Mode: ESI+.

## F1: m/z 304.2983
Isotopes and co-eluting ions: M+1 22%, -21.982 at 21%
above 25% of base peak	304.299 [C21H38N+ (precursor)], 91.055 [C7H7+]
below 25%	238.018, 212.237 [C14H30N+ loss of C7H8], 125.118, 69.920, 62.047, 61.921, 58.066 [C3H8N+]
Result: [M]+ of C21H38N: Benzododecinium, CCCCCCCCCCCC[N+](C)(C)Cc1ccccc1, or an isomer much like it. Likely class: Benzene and substituted derivatives. (p = 0.95). It comes off at 0.0 min. CE 35.
Candidates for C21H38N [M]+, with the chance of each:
  0.95 Benzododecinium, CCCCCCCCCCCC[N+](C)(C)Cc1ccccc1
  0.05 something else

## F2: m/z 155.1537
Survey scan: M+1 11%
above 25% of base peak	155.154 [C9H19N2+ (precursor)], 73.077 [C3H9N2+ loss of C6H10]
below 25%	81.027, 80.050 [C5H6N+ loss of C4H13N], 70.043, 61.967
Result: The ion is C9H19N2+. (p = 0.94). It comes off at 0.0 min. CE 35.

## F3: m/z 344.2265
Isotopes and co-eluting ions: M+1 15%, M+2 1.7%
above 25% of base peak	133.086 [C6H13O3+ (*CCOCCOCCO)], 89.060 [C4H9O2+ (*CCOCCO)]
below 25%	339.078, 327.200, 248.086, 195.869, 177.111 [C8H17O4+ (*CCOCCOCCOCCO)], 130.086, 91.865, 91.862
Result: [M+NH4]+ of C14H30O8: heptaethylene glycol, OCCOCCOCCOCCOCCOCCOCCO. Likely class: Organooxygen compounds. (p = 0.92). It comes off at 0.1 min. CE 35.
Candidates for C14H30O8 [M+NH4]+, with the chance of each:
  0.92 heptaethylene glycol, OCCOCCOCCOCCOCCOCCOCCO
  0.08 something else

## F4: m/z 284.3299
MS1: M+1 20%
above 25% of base peak	284.330 [C19H42N+ (precursor)]
below 25%	85.101 [C6H13+], 71.086 [C5H11+], 60.081 [C3H10N+], 58.066 [C3H8N+], 57.070 [C4H9+]
Result: Likely formula C19H42N ([M]+, ion C19H42N+). Likely class: Organonitrogen compounds. (p = 1.00). It comes off at 0.2 min. CE 35.
Candidates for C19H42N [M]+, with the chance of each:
  0.14 cetrimonium, CCCCCCCCCCCCCCCC[N+](C)(C)C
  0.86 something else

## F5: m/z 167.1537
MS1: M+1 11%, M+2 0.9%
above 25% of base peak	167.154 [C10H19N2+ (precursor)]
below 25%	141.916, 139.122 [C8H15N2+ loss of C2H4], 138.115, 130.942, 126.127 [C8H16N+ loss of C2H3N], 77.002
Result: The ion is C10H19N2+. (p = 0.90). It comes off at 0.2 min. CE 35.

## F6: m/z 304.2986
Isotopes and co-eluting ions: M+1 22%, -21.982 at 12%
above 25% of base peak	304.299 [C21H38N+ (precursor)], 212.237 [C14H30N+ loss of C7H8], 91.054 [C7H7+], 58.066 [C3H8N+]
Result: [M]+ of C21H38N: Benzododecinium, CCCCCCCCCCCC[N+](C)(C)Cc1ccccc1, or an isomer much like it. Likely class: Benzene and substituted derivatives. (p = 0.97). It comes off at 0.2 min. CE 35.
Candidates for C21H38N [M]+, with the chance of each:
  0.97 Benzododecinium, CCCCCCCCCCCC[N+](C)(C)Cc1ccccc1
  0.03 something else

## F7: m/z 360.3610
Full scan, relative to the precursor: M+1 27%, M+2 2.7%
above 25% of base peak	360.361 [C25H46N+ (precursor)], 119.085 [C9H11+], 91.054 [C7H7+], 58.066 [C3H8N+]
below 25%	350.172, 323.991, 268.299 [C18H38N+ loss of C7H8], 248.300, 240.268 [C16H34N+], 91.863
Result: Likely formula C25H46N ([M]+, ion C25H46N+). Likely class: Benzene and substituted derivatives. (p = 0.95). It comes off at 0.2 min. CE 35.
Candidates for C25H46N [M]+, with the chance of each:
  0.49 (4-ethylphenyl)methyl-dimethyl-tetradecylazanium, CCCCCCCCCCCCCC[N+](C)(C)Cc1ccc(CC)cc1
  0.13 Cetalkonium, CCCCCCCCCCCCCCCC[N+](C)(C)Cc1ccccc1
  0.38 something else

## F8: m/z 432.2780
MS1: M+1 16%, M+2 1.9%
above 25% of base peak	133.086 [C6H13O3+], 89.060 [C4H9O2+]
below 25%	415.252 [C18H39O10+ loss of NH3], 177.111 [C8H17O4+], 130.086, 87.044 [C4H7O2+]
Result: [M+NH4]+ of C18H38O10: Nonaethylene glycol, OCCOCCOCCOCCOCCOCCOCCOCCOCCO, or an isomer much like it. Likely class: Organooxygen compounds. (p = 0.93). It comes off at 0.3 min. CE 35.
Candidates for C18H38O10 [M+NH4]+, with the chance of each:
  0.43 Nonaethylene glycol, OCCOCCOCCOCCOCCOCCOCCOCCOCCO
  0.57 something else

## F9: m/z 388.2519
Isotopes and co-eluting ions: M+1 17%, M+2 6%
above 25% of base peak	371.226, 133.086 [C6H13O3+], 89.060 [C4H9O2+]
below 25%	177.111 [C8H17O4+], 130.086, 91.862, 87.044 [C4H7O2+]
Result: [M+NH4]+ of C16H34O9: Octaethylene glycol, OCCOCCOCCOCCOCCOCCOCCOCCO, or an isomer much like it. Likely class: Organooxygen compounds. (p = 0.92). It comes off at 0.3 min. CE 35.
Candidates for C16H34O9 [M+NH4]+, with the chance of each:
  0.45 Octaethylene glycol, OCCOCCOCCOCCOCCOCCOCCOCCO
  0.55 something else

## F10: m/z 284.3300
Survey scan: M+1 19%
above 25% of base peak	284.330 [C19H42N+ (precursor)]
below 25%	239.148, 85.102 [C6H13+], 71.086 [C5H11+], 60.081 [C3H10N+], 58.066 [C3H8N+], 57.071 [C4H9+]
Result: Likely formula C19H42N ([M]+, ion C19H42N+). Likely class: Organonitrogen compounds. (p = 1.00). It comes off at 0.4 min. CE 35.
Candidates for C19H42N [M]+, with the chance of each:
  0.14 cetrimonium, CCCCCCCCCCCCCCCC[N+](C)(C)C
  0.86 something else

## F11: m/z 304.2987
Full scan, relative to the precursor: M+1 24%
above 25% of base peak	304.299 [C21H38N+ (precursor)], 91.054 [C7H7+]
below 25%	212.236 [C14H30N+ loss of C7H8], 58.066 [C3H8N+]
Result: [M]+ of C21H38N: Benzododecinium, CCCCCCCCCCCC[N+](C)(C)Cc1ccccc1, or an isomer much like it. Likely class: Benzene and substituted derivatives. (p = 0.97). It comes off at 0.4 min. CE 35.
Candidates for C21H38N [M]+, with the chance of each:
  0.97 Benzododecinium, CCCCCCCCCCCC[N+](C)(C)Cc1ccccc1
  0.03 something else

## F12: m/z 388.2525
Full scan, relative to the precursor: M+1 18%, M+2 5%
above 25% of base peak	371.226 [C16H35O9+ loss of NH3], 133.086 [C6H13O3+], 89.060 [C4H9O2+]
below 25%	283.173, 221.138, 177.112 [C8H17O4+], 130.086, 104.052, 91.054 [C7H7+], 87.044 [C4H7O2+]
Result: [M+NH4]+ of C16H34O9: Octaethylene glycol, OCCOCCOCCOCCOCCOCCOCCOCCO, or an isomer much like it. Likely class: Organooxygen compounds. (p = 0.92). It comes off at 0.6 min. CE 35.
Candidates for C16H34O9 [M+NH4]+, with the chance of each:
  0.45 Octaethylene glycol, OCCOCCOCCOCCOCCOCCOCCOCCO
  0.55 something else

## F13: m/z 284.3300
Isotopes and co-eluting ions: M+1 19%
above 25% of base peak	284.330 [C19H42N+ (precursor)]
below 25%	85.101 [C6H13+], 71.086 [C5H11+], 60.081 [C3H10N+], 57.071 [C4H9+]
Result: Likely formula C19H42N ([M]+, ion C19H42N+). Likely class: Organonitrogen compounds. (p = 1.00). It comes off at 0.6 min. CE 35.
Candidates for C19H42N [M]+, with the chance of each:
  0.14 cetrimonium, CCCCCCCCCCCCCCCC[N+](C)(C)C
  0.86 something else

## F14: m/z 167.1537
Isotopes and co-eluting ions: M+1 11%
above 25% of base peak	167.154 [C10H19N2+ (precursor)]
below 25%	163.842, 159.084, 158.944, 139.122 [C8H15N2+ loss of C2H4], 138.115, 126.127 [C8H16N+ loss of C2H3N], 122.096 [C8H12N+ loss of C2H7N], 94.068, 91.862
Result: The ion is C10H19N2+. (p = 1.00). It comes off at 0.6 min. CE 35.

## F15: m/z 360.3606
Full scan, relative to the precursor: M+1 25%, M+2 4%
above 25% of base peak	360.361 [C25H46N+ (precursor)], 119.085 [C9H11+]
below 25%	324.391, 318.344, 268.299 [C18H38N+ loss of C7H8], 240.268 [C16H34N+], 193.975, 117.070 [C9H9+], 91.055 [C7H7+], 58.066 [C3H8N+]
Result: Likely formula C25H46N ([M]+, ion C25H46N+). Likely class: Benzene and substituted derivatives. (p = 0.96). It comes off at 0.6 min. CE 35.
Candidates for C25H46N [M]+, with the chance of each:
  0.49 (4-ethylphenyl)methyl-dimethyl-tetradecylazanium, CCCCCCCCCCCCCC[N+](C)(C)Cc1ccc(CC)cc1
  0.13 Cetalkonium, CCCCCCCCCCCCCCCC[N+](C)(C)Cc1ccccc1
  0.38 something else

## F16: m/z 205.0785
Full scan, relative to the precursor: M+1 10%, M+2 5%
above 25% of base peak	205.079 [C11H13N2S+ (precursor)], 164.040 [C8H8N2S+•]
Result: The ion is C11H13N2S+. (p = 0.99). It comes off at 0.7 min. CE 35.

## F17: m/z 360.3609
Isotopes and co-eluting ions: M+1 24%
above 25% of base peak	360.361 [C25H46N+ (precursor)], 119.085 [C9H11+], 91.055 [C7H7+]
below 25%	268.299, 248.301, 240.268 [C16H34N+], 225.072, 91.862, 62.041, 58.066 [C3H8N+]
Result: Likely formula C25H46N ([M]+, ion C25H46N+). Likely class: Benzene and substituted derivatives. (p = 0.95). It comes off at 0.8 min. CE 35.
Candidates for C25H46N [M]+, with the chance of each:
  0.49 (4-ethylphenyl)methyl-dimethyl-tetradecylazanium, CCCCCCCCCCCCCC[N+](C)(C)Cc1ccc(CC)cc1
  0.13 Cetalkonium, CCCCCCCCCCCCCCCC[N+](C)(C)Cc1ccccc1
  0.38 something else

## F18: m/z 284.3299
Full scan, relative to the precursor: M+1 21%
above 25% of base peak	284.330 [C19H42N+ (precursor)]
below 25%	85.101 [C6H13+], 71.086 [C5H11+], 60.081 [C3H10N+], 58.066 [C3H8N+], 57.071 [C4H9+]
Result: Likely formula C19H42N ([M]+, ion C19H42N+). Likely class: Organonitrogen compounds. (p = 0.99). It comes off at 0.9 min. CE 35.
Candidates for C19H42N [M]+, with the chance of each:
  0.14 cetrimonium, CCCCCCCCCCCCCCCC[N+](C)(C)C
  0.86 something else

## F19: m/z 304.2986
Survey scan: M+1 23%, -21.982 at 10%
above 25% of base peak	304.299 [C21H38N+ (precursor)], 91.055 [C7H7+], 58.066 [C3H8N+]
below 25%	212.237 [C14H30N+ loss of C7H8]
Result: [M]+ of C21H38N: Benzododecinium, CCCCCCCCCCCC[N+](C)(C)Cc1ccccc1, or an isomer much like it. Likely class: Benzene and substituted derivatives. (p = 0.97). It comes off at 1.0 min. CE 35.
Candidates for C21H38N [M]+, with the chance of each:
  0.97 Benzododecinium, CCCCCCCCCCCC[N+](C)(C)Cc1ccccc1
  0.03 something else

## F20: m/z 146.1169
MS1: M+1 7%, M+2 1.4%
above 25% of base peak	87.044 [C4H7O2+ loss of C3H9N]
below 25%	146.117 [C7H16NO2+ (precursor)], 142.856, 131.061, 121.983, 91.862, 53.994, 52.038
Result: The ion is C7H16NO2+. (p = 0.97). It comes off at 1.0 min. CE 35.

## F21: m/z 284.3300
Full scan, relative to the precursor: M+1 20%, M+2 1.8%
above 25% of base peak	284.330 [C19H42N+ (precursor)]
below 25%	85.101 [C6H13+], 71.086 [C5H11+], 60.081 [C3H10N+], 57.070 [C4H9+], 53.003
Result: Likely formula C19H42N ([M]+, ion C19H42N+). Likely class: Organonitrogen compounds. (p = 1.00). It comes off at 1.1 min. CE 35.
Candidates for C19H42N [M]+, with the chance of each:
  0.14 cetrimonium, CCCCCCCCCCCCCCCC[N+](C)(C)C
  0.86 something else

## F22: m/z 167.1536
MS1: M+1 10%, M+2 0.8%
above 25% of base peak	167.154 [C10H19N2+ (precursor)]
below 25%	139.122 [C8H15N2+ loss of C2H4], 138.115, 126.128 [C8H16N+ loss of C2H3N], 111.092 [C6H11N2+ loss of C4H8], 98.097 [C6H12N+ loss of C4H7N], 93.942, 91.863, 70.066 [C4H8N+ loss of C6H11N]
Result: The ion is C10H19N2+. (p = 1.00). It comes off at 1.1 min. CE 35.

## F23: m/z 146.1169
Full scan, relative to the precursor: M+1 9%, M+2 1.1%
above 25% of base peak	87.044 [C4H7O2+ loss of C3H9N]
below 25%	146.117 [C7H16NO2+ (precursor)], 113.132, 91.864, 91.861, 60.983, 52.055
Result: The ion is C7H16NO2+. (p = 0.97). It comes off at 1.2 min. CE 35.

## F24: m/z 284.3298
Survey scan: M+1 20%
above 25% of base peak	284.330 [C19H42N+ (precursor)]
below 25%	85.101 [C6H13+], 71.086 [C5H11+], 60.081 [C3H10N+], 58.066 [C3H8N+], 57.071 [C4H9+]
Result: Likely formula C19H42N ([M]+, ion C19H42N+). Likely class: Organonitrogen compounds. (p = 1.00). It comes off at 1.3 min. CE 35.
Candidates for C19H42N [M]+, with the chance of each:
  0.14 cetrimonium, CCCCCCCCCCCCCCCC[N+](C)(C)C
  0.86 something else

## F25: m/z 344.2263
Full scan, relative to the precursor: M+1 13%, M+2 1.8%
above 25% of base peak	327.200 [C14H31O8+ loss of NH3], 177.112 [C8H17O4+ (*CCOCCOCCOCCO)], 133.086 [C6H13O3+ (*CCOCCOCCO)], 89.060 [C4H9O2+ (*CCOCCO)]
below 25%	283.174 [C12H27O7+ (*OCCOCCOCCOCCOCCOCCO)], 239.148 [C10H23O6+ (*OCCOCCOCCOCCOCCO)], 221.137, 130.086
Result: [M+NH4]+ of C14H30O8: heptaethylene glycol, OCCOCCOCCOCCOCCOCCOCCO. Likely class: Organooxygen compounds. (p = 0.95). It comes off at 1.3 min. CE 35.
Candidates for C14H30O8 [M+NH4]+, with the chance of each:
  0.95 heptaethylene glycol, OCCOCCOCCOCCOCCOCCOCCO
  0.05 something else

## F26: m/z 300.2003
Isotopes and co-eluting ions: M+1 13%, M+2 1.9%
above 25% of base peak	283.174 [C12H27O7+ loss of NH3], 133.085 [C6H13O3+ (*CCOCCOCCO)], 89.060 [C4H9O2+ (*CCOCCO)]
below 25%	195.950, 177.112, 158.907, 130.086, 93.942, 80.964, 60.081
Result: [M+NH4]+ of C12H26O7: Hexaethylene glycol, OCCOCCOCCOCCOCCOCCO. Likely class: Organooxygen compounds. (p = 0.91). It comes off at 1.3 min. CE 35.
Candidates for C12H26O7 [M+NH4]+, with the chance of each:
  0.91 Hexaethylene glycol, OCCOCCOCCOCCOCCOCCO
  0.09 something else

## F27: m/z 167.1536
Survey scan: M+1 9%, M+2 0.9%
above 25% of base peak	167.154 [C10H19N2+ (precursor)]
below 25%	139.122 [C8H15N2+ loss of C2H4], 138.115, 131.116, 126.128 [C8H16N+ loss of C2H3N], 91.863, 91.861, 78.064, 53.065
Result: The ion is C10H19N2+. (p = 0.91). It comes off at 1.3 min. CE 35.

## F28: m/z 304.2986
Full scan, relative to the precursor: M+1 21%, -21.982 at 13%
above 25% of base peak	304.299 [C21H38N+ (precursor)], 91.054 [C7H7+], 58.066 [C3H8N+]
below 25%	212.237 [C14H30N+ loss of C7H8]
Result: [M]+ of C21H38N: Benzododecinium, CCCCCCCCCCCC[N+](C)(C)Cc1ccccc1, or an isomer much like it. Likely class: Benzene and substituted derivatives. (p = 0.97). It comes off at 1.3 min. CE 35.
Candidates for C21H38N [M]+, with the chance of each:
  0.97 Benzododecinium, CCCCCCCCCCCC[N+](C)(C)Cc1ccccc1
  0.03 something else

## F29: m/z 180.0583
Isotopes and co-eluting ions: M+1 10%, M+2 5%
above 25% of base peak	163.032 [C8H7N2S+ loss of NH3]
below 25%	180.059 [C8H10N3S+ (precursor)], 136.021 [C7H6NS+ loss of CH4N2]
Result: The ion is C8H10N3S+. (p = 0.98). It comes off at 1.3 min. CE 35.

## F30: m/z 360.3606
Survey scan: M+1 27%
above 25% of base peak	360.361 [C25H46N+ (precursor)], 119.085 [C9H11+], 91.054 [C7H7+], 58.066 [C3H8N+]
below 25%	268.299 [C18H38N+ loss of C7H8], 240.267
Result: Likely formula C25H46N ([M]+, ion C25H46N+). Likely class: Benzene and substituted derivatives. (p = 0.96). It comes off at 1.4 min. CE 35.
Candidates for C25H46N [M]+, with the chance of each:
  0.49 (4-ethylphenyl)methyl-dimethyl-tetradecylazanium, CCCCCCCCCCCCCC[N+](C)(C)Cc1ccc(CC)cc1
  0.13 Cetalkonium, CCCCCCCCCCCCCCCC[N+](C)(C)Cc1ccccc1
  0.38 something else

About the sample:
Mass spectrometer: Thermo Q Exactive Orbitrap
Method: HILIC, positive ion mode
Run type: pooled QC
This injection: material: Eye tissue; sample source: Tectum
Data set: Metabolomic analysis of Axon Regeneration in Xenopus laevis Tectum
